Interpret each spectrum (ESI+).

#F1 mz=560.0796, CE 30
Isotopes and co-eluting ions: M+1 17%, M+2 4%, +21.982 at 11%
strong (>30%): 136.0618
medium (5-30%): 348.0700 97.0289 [C5H5O2+]
weak (<5%): 428.0359 232.0829 137.0664
-> Adenosine 5'-diphosphoribose, Nc1ncnc2c1ncn2C1OC(COP(=O)(O)OP(=O)(O)OCC(O)C(O)C(O)C=O)C(O)C1O or a close isomer (C15H23N5O14P2, [M+H]+). (p = 1.00). Elutes at 0.8 min.
Candidates for C15H23N5O14P2 [M+H]+, with the chance of each: Adenosine 5'-diphosphoribose, Nc1ncnc2c1ncn2C1OC(COP(=O)(O)OP(=O)(O)OCC2OC(O)C(O)C2O)C(O)C1O: 0.13; none of these: 0.87

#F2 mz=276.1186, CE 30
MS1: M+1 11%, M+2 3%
strong (>30%): 148.0603 [C5H10NO4+] 147.0763 [C5H11N2O3+] 130.0500 [C5H8NO3+] 102.0554 [C4H8NO2+] 84.0450 [C4H6NO+]
medium (5-30%): 214.9385 213.9410 196.0601 172.9521 154.9417 101.0714 [C4H9N2O+] 97.0289 [C5H5O2+]
weak (<5%): 260.0757 214.0711 [C9H12NO5+ (CH6N2O lost)] 213.0868 197.0440 168.0653 [C8H10NO3+] 167.0335 136.9311 131.0534 121.0286 [C7H5O2+] 98.9846
-> Composition C10H18N3O6+; not identified further. Likely class: Carboxylic acids and derivatives. (p = 1.00). Elutes at 0.9 min.

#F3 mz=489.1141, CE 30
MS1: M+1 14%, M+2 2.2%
strong (>30%): 264.0396 [C7H11N3O6P+] 184.0732
medium (5-30%): 378.0705 360.0607 [C12H15N3O8P+] 265.0428 148.0602 97.0289 [C5H5O2+]
weak (<5%): 454.8548 361.0639 322.2222 280.0945 [C12H14N3O5+] 263.9974 226.0823 [C9H12N3O4+ (piece *CC1OC(n2ccc(N)nc2=O)C(O)C1O)] 200.2443 185.0761 136.0616 129.1023 112.0508 [C4H6N3O+ (piece *n1ccc(N)nc1=O)] 104.1073 [C5H14NO+ choline] 102.1118 102.0557 92.0789
-> Citicoline, C14H26N4O11P2, [M+H]+, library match (level 2). SMILES C[N+](C)(C)CCOP(=O)([O-])OP(=O)(O)OCC1OC(n2ccc(N)nc2=O)C(O)C1O. Belongs to Nucleosides, nucleotides, and analogues > Pyrimidine nucleotides. Elutes at 0.9 min.

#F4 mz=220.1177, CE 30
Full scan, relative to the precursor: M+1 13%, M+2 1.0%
strong (>30%): 220.1178 [precursor] 202.1073 [C9H16NO4+ (H2O lost)] 90.0555 [C3H8NO2+]
medium (5-30%): 184.0968 [C9H14NO3+ (2 H2O lost)] 142.0863 [C7H12NO2+ (C2H6O3 lost)] 134.0271 130.0499 124.0757 [C7H10NO+ (C2H8O4 lost)] 116.0345 [C4H6NO3+ (piece *C(=O)NCCC(=O)O)] 103.0758 [C5H11O2+ (piece *C(O)C(C)(C)CO)] 98.9846 98.0241 [C4H4NO2+] 85.0654 [C5H9O+] 84.0451 72.0452 [C3H6NO+]
weak (<5%): 203.1108 184.0611 162.0218 95.0497 [C6H7O+] 91.0588 76.0223 69.0707 [C5H9+]
-> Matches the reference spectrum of pantothenic acid. Formula C9H17NO5, ion [M+H]+, structure CC(C)(CO)C(O)C(=O)NCCC(=O)O. Compound class: Organic oxygen compounds > Organooxygen compounds. Elutes at 0.9 min.

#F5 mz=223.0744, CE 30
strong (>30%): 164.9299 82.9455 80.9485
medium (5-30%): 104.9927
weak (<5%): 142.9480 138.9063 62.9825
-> Unassigned. Elutes at 1.0 min.

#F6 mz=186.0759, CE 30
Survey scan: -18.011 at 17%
strong (>30%): 148.0604 [C5H10NO4+ (C3H2 lost)] 144.0657 [C6H10NO3+ (C2H2O lost)] 138.0549 [C7H8NO2+ (CH4O2 lost)] 130.0500 [C5H8NO3+ (C3H4O lost)] 102.0554 [C4H8NO2+ (C4H4O2 lost)] 84.0451 [C4H6NO+]
medium (5-30%): 186.0763 184.1694 184.0730 183.1857 170.1539 168.0655 [C8H10NO3+ (H2O lost)] 142.0343 140.9948 126.0549 [C6H8NO2+ (C2H4O2 lost)] 119.0190 112.1125 98.9848 98.0604 [C5H8NO+ (C3H4O3 lost)] 97.0289 [C5H5O2+ (C3H7NO2 lost)] 96.0452 [C5H6NO+ (C3H6O3 lost)] 86.0971 [C5H12N+ (C3O4 lost)]
-> Composition C8H12NO4+; not identified further. Likely class: Carboxylic acids and derivatives. (p = 0.97). Elutes at 0.9 min.

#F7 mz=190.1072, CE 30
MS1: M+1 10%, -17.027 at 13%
strong (>30%): 130.0499 [C5H8NO3+ (C3H8O lost)] 84.0450 [C4H6NO+]
medium (5-30%): 148.0604 [C5H10NO4+ (C3H6 lost)] 131.0534 102.0554 [C4H8NO2+ (C4H8O2 lost)] 88.0221
weak (<5%): 170.1537 131.0339 85.0483 85.0290 76.0400 76.0222
-> Composition C8H16NO4+; not identified further. Likely class: Carboxylic acids and derivatives. (p = 1.00). Elutes at 0.9 min.

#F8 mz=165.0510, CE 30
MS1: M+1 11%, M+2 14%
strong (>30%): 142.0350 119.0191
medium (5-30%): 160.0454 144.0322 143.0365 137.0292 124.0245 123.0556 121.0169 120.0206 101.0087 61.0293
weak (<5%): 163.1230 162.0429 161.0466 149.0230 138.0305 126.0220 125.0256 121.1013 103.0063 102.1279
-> Unassigned. Elutes at 2.6 min.

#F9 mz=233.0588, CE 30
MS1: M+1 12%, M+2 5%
strong (>30%): 233.0589 [precursor] 118.1229 76.0223 [C2H6NS+]
medium (5-30%): 216.0320 187.0535 [C7H11N2O2S+ (CH2O2 lost)] 170.0267 [C7H8NO2S+ (CH5NO2 lost)] 130.0500 [C5H8NO3+] 98.9847 97.0288 [C5H5O2+] 84.0449 [C4H6NO+] 72.0815 [C4H10N+] 70.0660 [C4H8N+] 58.9958 [C2H3S+]
weak (<5%): 231.0453 170.9493 152.9382 136.0481 132.1384 129.0659 [C5H9N2O2+] 106.0501 [C3H8NO3+] 83.0610 [C4H7N2+] 78.0180 [CH4NO3+]
-> Composition C8H13N2O4S+; not identified further. (p = 1.00). Elutes at 0.9 min.
Candidates, with the chance of each: gamma-Glutamylcysteine, NC(CCC(=O)NC(CS)C(=O)O)C(=O)O as [M+H-H2O]+: 0.30; PyroGlu-Cys, O=C1CCC(C(=O)NC(CS)C(=O)O)N1 as [M+H]+: 0.05; none of these: 0.65

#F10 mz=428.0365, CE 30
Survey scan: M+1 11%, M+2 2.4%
strong (>30%): 136.0618
medium (5-30%): 348.0693
weak (<5%): 349.0717 200.9327 137.0664 97.0290 [C5H5O2+]
-> Adenosine 5'-diphosphate, C10H15N5O10P2, [M+H]+, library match (level 2). SMILES Nc1ncnc2c1ncn2C1OC(COP(=O)(O)OP(=O)(O)O)C(O)C1O Ambiguous: Adenosine 3',5'-diphosphate (Nc1ncnc2c1ncn2C1OC(COP(=O)(O)O)C(OP(=O)(O)O)C1O) fits too. Belongs to Nucleosides, nucleotides, and analogues / Purine nucleotides. Elutes at 0.8 min.

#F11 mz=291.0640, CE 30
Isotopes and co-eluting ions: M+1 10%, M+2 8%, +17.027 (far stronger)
strong (>30%): 291.0639 [precursor] 245.0588 215.0484 [C8H11N2O3S+ (C2H4O3 lost)] 142.0321 [C6H8NOS+] 130.0500 [C5H8NO3+] 116.0166 [C4H6NOS+]
medium (5-30%): 273.0544 [C10H13N2O5S+ (H2O lost)] 270.8913 246.0622 188.0376 [C7H10NO3S+] 187.0535 [C7H11N2O2S+] 162.0222 [C5H8NO3S+] 160.0598 145.0604 [C5H9N2O3+] 144.0114 [C5H6NO2S+] 129.0659 [C5H9N2O2+] 121.0289 [C7H5O2+] 116.0708 [C5H10NO2+] 97.0288 [C5H5O2+] 84.0450 [C4H6NO+] 70.0658 [C4H8N+] 60.0453 [C2H6NO+]
-> Composition C10H15N2O6S+; not identified further. Likely class: Carboxylic acids and derivatives. (p = 0.90). Elutes at 0.9 min.

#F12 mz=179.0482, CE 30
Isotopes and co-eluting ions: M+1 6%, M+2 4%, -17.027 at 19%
strong (>30%): 76.0223 [C2H6NS+]
medium (5-30%): 162.0219 [C5H8NO3S+ (NH3 lost)] 144.0114 [C5H6NO2S+ (H2O + NH3 lost)] 132.0658 116.0167 [C4H6NOS+ (CH5NO2 lost)] 114.0551 98.9847 88.0399 58.9959 [C2H3S+]
weak (<5%): 179.0488 [precursor] 163.0250 139.0502 137.0458 136.0620 134.0450 116.9864 98.9757 96.0448 86.9906 [C3H3OS+ (C2H8N2O2 lost)] 78.0180 [CH4NO3+] 77.0256 74.0244
-> [M+H]+ of C5H10N2O3S. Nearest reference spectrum Cys-gly, C(N)(CS)C(=O)NCC(=O)O; the fit is partial, so an isomer is as likely. Class: Organic acids and derivatives > Carboxylic acids and derivatives. Elutes at 0.9 min.

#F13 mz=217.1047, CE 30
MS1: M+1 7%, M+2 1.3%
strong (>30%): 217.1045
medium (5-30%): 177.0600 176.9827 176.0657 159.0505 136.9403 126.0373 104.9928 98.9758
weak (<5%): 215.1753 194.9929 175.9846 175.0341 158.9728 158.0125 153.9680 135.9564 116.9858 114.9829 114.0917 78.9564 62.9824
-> Unknown. Elutes at 1.2 min.

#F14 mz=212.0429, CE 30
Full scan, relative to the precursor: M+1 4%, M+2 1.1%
strong (>30%): 212.0430 [precursor] 114.0665 [C4H8N3O+ (H3PO4 lost)] 90.0555 [C3H8NO2+]
medium (5-30%): 195.0164 [C4H8N2O5P+ (NH3 lost)] 194.0328 [C4H9N3O4P+ (H2O lost)] 123.9796 [CH3NO4P+ (C3H8N2O lost)] 122.9956
weak (<5%): 170.1538 167.0218 [C3H8N2O4P+ (CH3NO lost)] 132.0766 [C4H10N3O2+ (piece *NC(=N)N(C)CC(=O)O)] 115.0698 115.0508 [C4H7N2O2+ (piece *C(=N)N(C)CC(=O)O)] 97.0289 92.0774 91.0587 87.0559 [C3H7N2O+] 69.0455
-> Putatively Phosphocreatine (C4H10N3O5P, [M+H]+): CN(CC(=O)O)C(=N)NP(=O)(O)O. Class: Organic acids and derivatives > Carboxylic acids and derivatives. Elutes at 0.8 min.

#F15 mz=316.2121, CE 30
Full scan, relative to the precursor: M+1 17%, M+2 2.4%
strong (>30%): 102.0918 [C5H12NO+]
medium (5-30%): 316.2120 [precursor] 123.1171 [C9H15+] 62.0608 [C2H8NO+]
weak (<5%): 230.8012 196.8787 163.0907 133.0504 128.1072 115.0394 104.1077 103.0955 81.0706 60.0302 59.9993
-> C16H30NO5+; most likely C16H29NO5 as [M+H]+. No structure assigned. Likely class: Fatty Acyls. (p = 0.90). Elutes at 1.5 min.
Candidates for C16H29NO5 [M+H]+, with the chance of each: COC(=O)CCC(=O)OCCN1C(C)(C)CC(O)CC1(C)C: 0.11; CC1(C)CC(OC(=O)CCCC(=O)O)CC(C)(C)N1CCO (in silico): 0.03; COC(=O)CCC(=O)OC1CC(C)(C)N(CCO)C(C)(C)C1 (in silico): 0.03; none of these: 0.83

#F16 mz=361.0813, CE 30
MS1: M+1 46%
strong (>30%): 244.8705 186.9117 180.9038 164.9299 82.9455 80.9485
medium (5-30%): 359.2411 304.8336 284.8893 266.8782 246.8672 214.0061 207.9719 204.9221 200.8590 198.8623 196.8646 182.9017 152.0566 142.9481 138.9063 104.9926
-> Not annotated. Elutes at 1.0 min.

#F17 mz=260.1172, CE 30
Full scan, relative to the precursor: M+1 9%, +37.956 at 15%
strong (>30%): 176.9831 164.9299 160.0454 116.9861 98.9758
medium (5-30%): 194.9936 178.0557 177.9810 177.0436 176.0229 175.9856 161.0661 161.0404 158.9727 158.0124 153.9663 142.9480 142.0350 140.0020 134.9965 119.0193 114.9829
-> Not annotated. Elutes at 2.3 min.

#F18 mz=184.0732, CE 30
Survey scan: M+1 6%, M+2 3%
strong (>30%): 184.0732 [precursor] 86.0970 [C5H12N+ (H3PO4 lost)]
medium (5-30%): 124.9999 [C2H6O4P+ (C3H9N lost)] 60.0816 [C3H10N+]
weak (<5%): 126.0034 104.1074 98.9846 87.1003 71.0737
-> Composition C5H15NO4P+; not identified further. Possibly formed in the source. (p = 1.00). Elutes at 0.9 min.

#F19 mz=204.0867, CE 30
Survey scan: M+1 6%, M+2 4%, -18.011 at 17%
strong (>30%): 144.0655 [C6H10NO3+ (C2H4O2 lost)] 138.0550 [C7H8NO2+ (CH6O3 lost)]
medium (5-30%): 202.1802 186.0759 [C8H12NO4+ (H2O lost)] 177.9811 168.0656 [C8H10NO3+ (2 H2O lost)] 160.0458 142.0351 139.0585 126.0551 [C6H8NO2+ (C2H6O3 lost)] 119.0194 118.9675 98.0605 [C5H8NO+] 96.0449 [C5H6NO+] 84.0451 [C4H6NO+] 60.0452 [C2H6NO+]
weak (<5%): 179.9782 149.0236 145.0690 127.0392 [C6H7O3+ (C2H7NO2 lost)] 109.0288 97.0289
-> Composition C8H14NO5+; not identified further. Likely class: Organooxygen compounds. (p = 1.00). Elutes at 0.8 min.

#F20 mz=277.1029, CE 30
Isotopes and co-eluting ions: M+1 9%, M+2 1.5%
strong (>30%): 148.0604 [C5H10NO4+ (piece *NC(CCC(=O)O)C(=O)O)] 130.0500 [C5H8NO3+ (piece *C(=O)CCC(N)C(=O)O)] 102.0554 [C4H8NO2+ (piece *CCC(N)C(=O)O)] 84.0451 [C4H6NO+]
medium (5-30%): 260.0774 [C10H14NO7+ (NH3 lost)] 242.0637 214.0710 [C9H12NO5+ (CH5NO2 lost)] 168.0653 [C8H10NO3+] 149.0639 149.0235 [C8H5O3+] 131.0536 98.9758
weak (<5%): 277.1038 [precursor] 196.0601 194.9940 176.9830 176.0229 158.9727 116.9862 116.9622 97.0288 85.0484
-> C10H16N2O7, seen as [M+H]+. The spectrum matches .gamma.-Glutamyl-L-glutamic Acid, C(CC(=O)O)C(NC(=O)CCC(N)C(=O)O)C(=O)O (MSI level 2). Elutes at 0.8 min.

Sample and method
Organism: Homo sapiens
Mass spectrometer: Thermo Q Exactive Orbitrap
Material: cultured cells
Genotype: IFITM3 overexpression
Strain: THP1
Sample: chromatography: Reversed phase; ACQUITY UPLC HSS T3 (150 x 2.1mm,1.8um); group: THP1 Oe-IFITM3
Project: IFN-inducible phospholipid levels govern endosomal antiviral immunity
